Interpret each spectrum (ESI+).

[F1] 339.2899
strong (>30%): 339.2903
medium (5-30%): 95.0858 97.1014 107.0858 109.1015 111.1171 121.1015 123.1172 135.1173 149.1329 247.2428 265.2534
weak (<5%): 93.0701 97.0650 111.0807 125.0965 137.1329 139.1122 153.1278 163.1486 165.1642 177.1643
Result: Composition C21H39O3+; not identified further. Possibly formed in the source. tR 23.5 min.
Peaks: 339.2903 C21H39O3+ precursor; 265.2534 C18H33O+ (loss of C3H6O2); 247.2428 C18H31+ (loss of C3H8O3); 177.1643 C13H21+ (loss of C8H18O3); 165.1642 C12H21+ (loss of C9H18O3); 163.1486 C12H19+ (loss of C9H20O3); 153.1278 C10H17O+ (loss of C11H22O2); 149.1329 C11H17+ (loss of C10H22O3); 139.1122 C9H15O+; 137.1329 C10H17+; 135.1173 C10H15+; 125.0965 C8H13O+; 123.1172 C9H15+; 121.1015 C9H13+; 111.1171 C8H15+; 111.0807 C7H11O+; 109.1015 C8H13+; 107.0858 C8H11+; 97.1014 C7H13+; 97.0650 C6H9O+; 95.0858 C7H11+; 93.0701 C7H9+

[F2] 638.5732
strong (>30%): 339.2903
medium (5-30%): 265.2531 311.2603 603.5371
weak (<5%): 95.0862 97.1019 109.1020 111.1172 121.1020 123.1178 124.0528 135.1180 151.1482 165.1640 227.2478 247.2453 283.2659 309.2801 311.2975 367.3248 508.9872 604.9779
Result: diacylglycerol; DG 18:1_18:1; C39H72O5; [M+NH4]+. tR 23.5 min.
Peaks: 603.5371 C39H71O4+ (loss of H2O + NH3); 339.2903 C21H39O3+; 265.2531 C18H33O+; 95.0862 C7H11+

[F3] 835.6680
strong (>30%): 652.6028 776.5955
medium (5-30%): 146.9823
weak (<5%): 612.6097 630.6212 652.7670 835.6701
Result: [M+Na]+ of SM 42:2;O2, C47H93N2O6P. tR 23.5 min.
Peaks: 835.6701 C47H93N2NaO6P+ precursor; 776.5955 C44H84NNaO6P+ (loss of C3H9N); 146.9823 C2H5NaO4P+

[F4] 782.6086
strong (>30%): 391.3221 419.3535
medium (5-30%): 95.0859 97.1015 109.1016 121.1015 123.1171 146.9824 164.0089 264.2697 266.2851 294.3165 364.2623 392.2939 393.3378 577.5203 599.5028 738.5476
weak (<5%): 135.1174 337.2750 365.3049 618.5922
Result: Composition C45H85NO7P+; not identified further. Class: Glycerophospholipids. tR 23.6 min.
Peaks: 738.5476 C42H77NO7P+ (loss of C3H8); 577.5203 C37H69O4+; 419.3535 C27H47O3+; 393.3378 C25H45O3+; 392.2939 C20H43NO4P+; 391.3221 C25H43O3+; 365.3049 C23H41O3+; 364.2623 C18H39NO4P+; 337.2750 C21H37O3+; 294.3165 C20H40N+; 266.2851 C18H36N+; 264.2697 C18H34N+; 135.1174 C10H15+; 123.1171 C9H15+; 121.1015 C9H13+; 109.1016 C8H13+; 97.1015 C7H13+; 95.0859 C7H11+

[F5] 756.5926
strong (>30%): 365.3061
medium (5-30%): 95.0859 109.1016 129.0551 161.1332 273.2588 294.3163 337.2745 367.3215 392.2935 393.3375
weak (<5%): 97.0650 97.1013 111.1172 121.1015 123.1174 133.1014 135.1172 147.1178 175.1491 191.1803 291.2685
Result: Composition C43H83NO7P+; not identified further. Class: Glycerophospholipids. tR 23.6 min.
Peaks: 393.3375 C25H45O3+; 392.2935 C20H43NO4P+; 367.3215 C23H43O3+; 365.3061 C23H41O3+; 337.2745 C21H37O3+; 294.3163 C20H40N+; 273.2588 C20H33+; 161.1332 C12H17+; 129.0551 C6H9O3+; 109.1016 C8H13+; 95.0859 C7H11+

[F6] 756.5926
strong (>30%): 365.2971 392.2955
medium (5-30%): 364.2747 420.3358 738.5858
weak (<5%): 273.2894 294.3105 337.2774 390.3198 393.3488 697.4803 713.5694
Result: Composition C43H83NO7P+; not identified further. Class: Glycerophospholipids. tR 23.6 min.
Peaks: 392.2955 C27H38NO+

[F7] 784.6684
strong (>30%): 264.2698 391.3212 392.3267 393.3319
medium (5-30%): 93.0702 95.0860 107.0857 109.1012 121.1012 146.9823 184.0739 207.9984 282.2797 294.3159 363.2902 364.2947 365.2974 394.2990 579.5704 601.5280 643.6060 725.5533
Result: [M+H]+ of HexCer 18:1;O2/22:0, C46H89NO8 (rule-based lipid annotation). tR 23.7 min.
Peaks: 643.6060 C43H79O3+ (loss of C3H11NO5); 391.3212 C25H43O3+; 363.2902 C23H39O3+; 294.3159 C20H40N+; 282.2797 C18H36NO+; 264.2698 C18H34N+; 121.1012 C9H13+; 109.1012 C8H13+; 107.0857 C8H11+; 95.0860 C7H11+; 93.0702 C7H9+

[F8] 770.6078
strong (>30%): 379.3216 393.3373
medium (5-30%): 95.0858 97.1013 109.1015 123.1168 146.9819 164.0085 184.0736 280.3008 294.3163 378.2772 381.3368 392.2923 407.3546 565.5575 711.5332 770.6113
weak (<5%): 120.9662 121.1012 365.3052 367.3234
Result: Likely formula C44H84NO7P ([M+H]+, ion C44H85NO7P+). tR 23.9 min.
Peaks: 770.6113 C44H85NO7P+ precursor; 711.5332 C41H76O7P+ (loss of C3H9N); 565.5575 C37H73O3+; 407.3546 C26H47O3+; 393.3373 C25H45O3+; 392.2923 C20H43NO4P+; 381.3368 C24H45O3+; 379.3216 C24H43O3+; 378.2772 C19H41NO4P+; 294.3163 C20H40N+; 280.3008 C19H38N+; 184.0736 C5H15NO4P+; 123.1168 C9H15+; 121.1012 C9H13+; 109.1015 C8H13+; 97.1013 C7H13+; 95.0858 C7H11+

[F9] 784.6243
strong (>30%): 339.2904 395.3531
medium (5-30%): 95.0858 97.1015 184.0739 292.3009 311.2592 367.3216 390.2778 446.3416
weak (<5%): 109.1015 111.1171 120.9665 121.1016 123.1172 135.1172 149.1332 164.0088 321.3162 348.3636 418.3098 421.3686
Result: [M+H]+ of PE O-40:3, C45H86NO7P. tR 24.1 min.
Peaks: 446.3416 C24H49NO4P+; 395.3531 C25H47O3+; 390.2778 C20H41NO4P+; 367.3216 C23H43O3+; 348.3636 C24H46N+; 339.2904 C21H39O3+; 321.3162 C22H41O+; 311.2592 C19H35O3+; 292.3009 C20H38N+; 184.0739 C5H15NO4P+; 135.1172 C10H15+; 121.1016 C9H13+; 109.1015 C8H13+; 97.1015 C7H13+; 95.0858 C7H11+

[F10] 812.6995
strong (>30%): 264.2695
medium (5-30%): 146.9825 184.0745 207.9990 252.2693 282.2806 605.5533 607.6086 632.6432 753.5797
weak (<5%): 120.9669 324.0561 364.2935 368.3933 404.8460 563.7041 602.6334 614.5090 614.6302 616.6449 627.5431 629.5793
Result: Level 3: HexCer 18:1;O2/24:0 | C48H93NO8 | [M+H]+. Double-bond positions are not determined. tR 24.6 min.
Peaks: 605.5533 C39H73O4+; 282.2806 C18H36NO+; 264.2695 C18H34N+; 252.2693 C17H34N+

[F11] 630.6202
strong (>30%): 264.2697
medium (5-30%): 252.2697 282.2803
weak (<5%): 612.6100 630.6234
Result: Likely formula C42H81NO3 ([M+H-H2O]+, ion C42H80NO2+). Class: Sphingolipids. tR 24.6 min.
Peaks: 630.6234 C42H80NO2+ precursor; 282.2803 C18H36NO+; 264.2697 C18H34N+; 252.2697 C17H34N+

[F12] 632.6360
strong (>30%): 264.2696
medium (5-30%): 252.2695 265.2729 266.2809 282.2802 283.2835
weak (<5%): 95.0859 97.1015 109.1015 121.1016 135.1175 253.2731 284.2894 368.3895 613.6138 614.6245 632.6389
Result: Fragments are those of a ceramide. Mass fits Cer 18:1;O2/24:0, C42H83NO3, as [M+H-H2O]+. tR 24.6 min.
Peaks: 632.6389 C42H82NO2+ precursor; 282.2802 C18H36NO+; 264.2696 C18H34N+; 252.2695 C17H34N+

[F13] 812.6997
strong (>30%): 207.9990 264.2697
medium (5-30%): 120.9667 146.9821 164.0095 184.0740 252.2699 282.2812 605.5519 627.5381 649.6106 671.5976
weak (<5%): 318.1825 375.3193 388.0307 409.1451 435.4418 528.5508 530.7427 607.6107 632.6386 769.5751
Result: hexosylceramide; HexCer 18:1;O2/24:0; C48H93NO8; [M+H]+. tR 24.7 min.
Peaks: 605.5519 C39H73O4+; 264.2697 C18H34N+; 252.2699 C17H34N+

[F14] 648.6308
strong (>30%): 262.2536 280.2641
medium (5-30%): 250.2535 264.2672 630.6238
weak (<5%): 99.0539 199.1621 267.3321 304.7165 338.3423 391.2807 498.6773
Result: Likely formula C42H81NO3 ([M+H]+, ion C42H82NO3+). tR 24.8 min.
Peaks: 338.3423 C22H44NO+; 280.2641 C18H34NO+; 262.2536 C18H32N+; 250.2535 C17H32N+

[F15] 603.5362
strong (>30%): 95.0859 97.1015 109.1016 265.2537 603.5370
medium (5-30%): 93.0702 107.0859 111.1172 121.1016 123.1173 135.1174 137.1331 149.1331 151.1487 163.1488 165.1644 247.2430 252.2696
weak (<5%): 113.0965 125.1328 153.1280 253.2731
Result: Composition C39H71O4+; not identified further. Class: Glycerolipids. tR 25.5 min.
Peaks: 603.5370 C39H71O4+ precursor; 265.2537 C18H33O+; 247.2430 C18H31+; 165.1644 C12H21+; 163.1488 C12H19+; 153.1280 C10H17O+; 151.1487 C11H19+; 149.1331 C11H17+; 137.1331 C10H17+; 135.1174 C10H15+; 125.1328 C9H17+; 123.1173 C9H15+; 121.1016 C9H13+; 113.0965 C7H13O+; 111.1172 C8H15+; 109.1016 C8H13+; 107.0859 C8H11+; 97.1015 C7H13+; 95.0859 C7H11+; 93.0702 C7H9+

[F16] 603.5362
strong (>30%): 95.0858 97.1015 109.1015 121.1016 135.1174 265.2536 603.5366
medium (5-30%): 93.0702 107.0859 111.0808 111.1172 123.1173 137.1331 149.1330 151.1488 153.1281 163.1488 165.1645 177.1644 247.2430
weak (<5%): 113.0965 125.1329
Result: Composition C39H71O4+; not identified further. Class: Glycerolipids. tR 25.7 min.
Peaks: 603.5366 C39H71O4+ precursor; 265.2536 C18H33O+; 247.2430 C18H31+; 177.1644 C13H21+; 165.1645 C12H21+; 163.1488 C12H19+; 153.1281 C10H17O+; 151.1488 C11H19+; 149.1330 C11H17+; 137.1331 C10H17+; 135.1174 C10H15+; 125.1329 C9H17+; 123.1173 C9H15+; 121.1016 C9H13+; 113.0965 C7H13O+; 111.1172 C8H15+; 111.0808 C7H11O+; 109.1015 C8H13+; 107.0859 C8H11+; 97.1015 C7H13+; 95.0858 C7H11+; 93.0702 C7H9+

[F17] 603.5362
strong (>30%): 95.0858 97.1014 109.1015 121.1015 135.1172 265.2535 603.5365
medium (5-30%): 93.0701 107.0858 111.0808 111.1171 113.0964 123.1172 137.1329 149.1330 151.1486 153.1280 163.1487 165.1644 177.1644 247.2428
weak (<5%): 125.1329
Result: Likely formula C39H72O5 ([M+H-H2O]+, ion C39H71O4+). Class: Glycerolipids. tR 25.9 min.
Peaks: 603.5365 C39H71O4+ precursor; 265.2535 C18H33O+; 247.2428 C18H31+; 177.1644 C13H21+; 165.1644 C12H21+; 163.1487 C12H19+; 153.1280 C10H17O+; 151.1486 C11H19+; 149.1330 C11H17+; 137.1329 C10H17+; 135.1172 C10H15+; 125.1329 C9H17+; 123.1172 C9H15+; 121.1015 C9H13+; 113.0964 C7H13O+; 111.1171 C8H15+; 111.0808 C7H11O+; 109.1015 C8H13+; 107.0858 C8H11+; 97.1014 C7H13+; 95.0858 C7H11+; 93.0701 C7H9+

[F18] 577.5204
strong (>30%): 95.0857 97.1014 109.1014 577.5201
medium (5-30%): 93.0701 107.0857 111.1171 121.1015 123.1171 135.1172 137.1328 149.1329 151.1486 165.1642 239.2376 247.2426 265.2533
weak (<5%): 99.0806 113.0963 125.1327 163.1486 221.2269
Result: Composition C37H69O4+; not identified further. Class: Glycerolipids. tR 25.9 min.
Peaks: 577.5201 C37H69O4+ precursor; 265.2533 C18H33O+; 247.2426 C18H31+; 239.2376 C16H31O+; 221.2269 C16H29+; 165.1642 C12H21+; 163.1486 C12H19+; 151.1486 C11H19+; 149.1329 C11H17+; 137.1328 C10H17+; 135.1172 C10H15+; 125.1327 C9H17+; 123.1171 C9H15+; 121.1015 C9H13+; 113.0963 C7H13O+; 111.1171 C8H15+; 109.1014 C8H13+; 107.0857 C8H11+; 97.1014 C7H13+; 95.0857 C7H11+; 93.0701 C7H9+

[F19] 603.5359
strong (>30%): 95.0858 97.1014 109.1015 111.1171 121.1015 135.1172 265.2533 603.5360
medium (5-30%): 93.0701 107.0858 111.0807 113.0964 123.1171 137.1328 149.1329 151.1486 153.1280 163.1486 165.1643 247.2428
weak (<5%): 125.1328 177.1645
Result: Composition C39H71O4+; not identified further. Class: Glycerolipids. tR 26.1 min.
Peaks: 603.5360 C39H71O4+ precursor; 265.2533 C18H33O+; 247.2428 C18H31+; 177.1645 C13H21+; 165.1643 C12H21+; 163.1486 C12H19+; 153.1280 C10H17O+; 151.1486 C11H19+; 149.1329 C11H17+; 137.1328 C10H17+; 135.1172 C10H15+; 125.1328 C9H17+; 123.1171 C9H15+; 121.1015 C9H13+; 113.0964 C7H13O+; 111.1171 C8H15+; 111.0807 C7H11O+; 109.1015 C8H13+; 107.0858 C8H11+; 97.1014 C7H13+; 95.0858 C7H11+; 93.0701 C7H9+

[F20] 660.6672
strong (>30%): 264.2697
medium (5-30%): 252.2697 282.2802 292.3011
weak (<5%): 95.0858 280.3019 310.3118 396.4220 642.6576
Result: Cer 18:1;O2/26:0, C44H87NO3, [M+H-H2O]+; ceramide by its class-specific fragments. tR 26.2 min.
Peaks: 292.3011 C20H38N+; 282.2802 C18H36NO+; 264.2697 C18H34N+; 252.2697 C17H34N+

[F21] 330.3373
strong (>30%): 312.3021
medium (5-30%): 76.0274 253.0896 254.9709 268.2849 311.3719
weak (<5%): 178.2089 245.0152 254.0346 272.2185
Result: Composition C20H44NO2+; not identified further. tR 26.7 min.
Candidates for C20H40O2 [M+NH4]+, with the chance of each: 49% eicosanoate, CCCCCCCCCCCCCCCCCCCC(=O)O; 7% ethyl stearate, CCCCCCCCCCCCCCCCCC(=O)OCC; 4% Decyl decanoate, CCCCCCCCCCOC(=O)CCCCCCCCC; 40% something else

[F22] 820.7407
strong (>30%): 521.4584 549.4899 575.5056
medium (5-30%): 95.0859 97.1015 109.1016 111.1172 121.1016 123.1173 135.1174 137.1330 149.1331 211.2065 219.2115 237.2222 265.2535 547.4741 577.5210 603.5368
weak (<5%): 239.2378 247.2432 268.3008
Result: triacylglycerol; TG 48:2; C51H94O6; [M+NH4]+. tR 27.3 min.
Peaks: 603.5368 C39H71O4+; 577.5210 C37H69O4+; 575.5056 C37H67O4+; 549.4899 C35H65O4+; 547.4741 C35H63O4+; 521.4584 C33H61O4+; 265.2535 C18H33O+; 237.2222 C16H29O+; 219.2115 C16H27+; 211.2065 C14H27O+; 149.1331 C11H17+; 137.1330 C10H17+; 135.1174 C10H15+; 123.1173 C9H15+; 121.1016 C9H13+; 111.1172 C8H15+; 109.1016 C8H13+; 97.1015 C7H13+; 95.0859 C7H11+

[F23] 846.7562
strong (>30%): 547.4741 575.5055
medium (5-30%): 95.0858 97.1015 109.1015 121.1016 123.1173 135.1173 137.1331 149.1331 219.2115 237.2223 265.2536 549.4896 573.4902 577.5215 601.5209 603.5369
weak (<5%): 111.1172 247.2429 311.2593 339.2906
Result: triacylglycerol; TG 50:3; C53H96O6; [M+NH4]+. tR 27.3 min.
Peaks: 603.5369 C39H71O4+; 601.5209 C39H69O4+; 577.5215 C37H69O4+; 575.5055 C37H67O4+; 573.4902 C37H65O4+; 549.4896 C35H65O4+; 547.4741 C35H63O4+; 339.2906 C21H39O3+; 311.2593 C19H35O3+; 265.2536 C18H33O+; 237.2223 C16H29O+; 219.2115 C16H27+; 149.1331 C11H17+; 137.1331 C10H17+; 135.1173 C10H15+; 123.1173 C9H15+; 121.1016 C9H13+; 111.1172 C8H15+; 109.1015 C8H13+; 97.1015 C7H13+; 95.0858 C7H11+

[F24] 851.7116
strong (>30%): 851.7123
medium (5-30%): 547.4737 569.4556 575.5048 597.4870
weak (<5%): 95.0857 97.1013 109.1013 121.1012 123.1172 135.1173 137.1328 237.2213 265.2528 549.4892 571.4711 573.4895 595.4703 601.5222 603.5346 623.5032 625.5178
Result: Likely formula C53H96O6 ([M+Na]+, ion C53H96NaO6+). Class: Glycerolipids. tR 27.4 min.
Peaks: 851.7123 C53H96NaO6+ precursor; 625.5178 C39H70NaO4+; 623.5032 C39H68NaO4+; 601.5222 C39H69O4+; 597.4870 C37H66NaO4+; 595.4703 C37H64NaO4+; 573.4895 C37H65O4+; 571.4711 C35H64NaO4+; 569.4556 C35H62NaO4+; 549.4892 C35H65O4+; 547.4737 C35H63O4+; 265.2528 C18H33O+; 237.2213 C16H29O+; 137.1328 C10H17+; 135.1173 C10H15+; 123.1172 C9H15+; 121.1012 C9H13+; 109.1013 C8H13+; 97.1013 C7H13+; 95.0857 C7H11+

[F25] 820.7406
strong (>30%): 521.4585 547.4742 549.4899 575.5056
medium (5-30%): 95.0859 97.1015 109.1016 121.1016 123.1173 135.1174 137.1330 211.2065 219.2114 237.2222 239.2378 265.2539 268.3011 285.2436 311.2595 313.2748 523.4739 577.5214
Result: triacylglycerol; TG 48:2; C51H94O6; [M+NH4]+. tR 27.4 min.
Peaks: 577.5214 C37H69O4+; 575.5056 C37H67O4+; 549.4899 C35H65O4+; 547.4742 C35H63O4+; 523.4739 C33H63O4+; 521.4585 C33H61O4+; 313.2748 C19H37O3+; 311.2595 C19H35O3+; 285.2436 C17H33O3+; 268.3011 C18H38N+; 265.2539 C18H33O+; 239.2378 C16H31O+; 237.2222 C16H29O+; 219.2114 C16H27+; 211.2065 C14H27O+; 137.1330 C10H17+; 135.1174 C10H15+; 123.1173 C9H15+; 121.1016 C9H13+; 109.1016 C8H13+; 97.1015 C7H13+; 95.0859 C7H11+

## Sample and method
Species: Homo sapiens
Acquired on: LTQ Orbitrap Velos
Study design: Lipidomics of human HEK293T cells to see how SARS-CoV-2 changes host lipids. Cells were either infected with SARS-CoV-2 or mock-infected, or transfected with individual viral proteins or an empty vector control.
Treatment: viral protein N plasmid
Time: 48 h
Strain: HEK293T
Material: cells
Project: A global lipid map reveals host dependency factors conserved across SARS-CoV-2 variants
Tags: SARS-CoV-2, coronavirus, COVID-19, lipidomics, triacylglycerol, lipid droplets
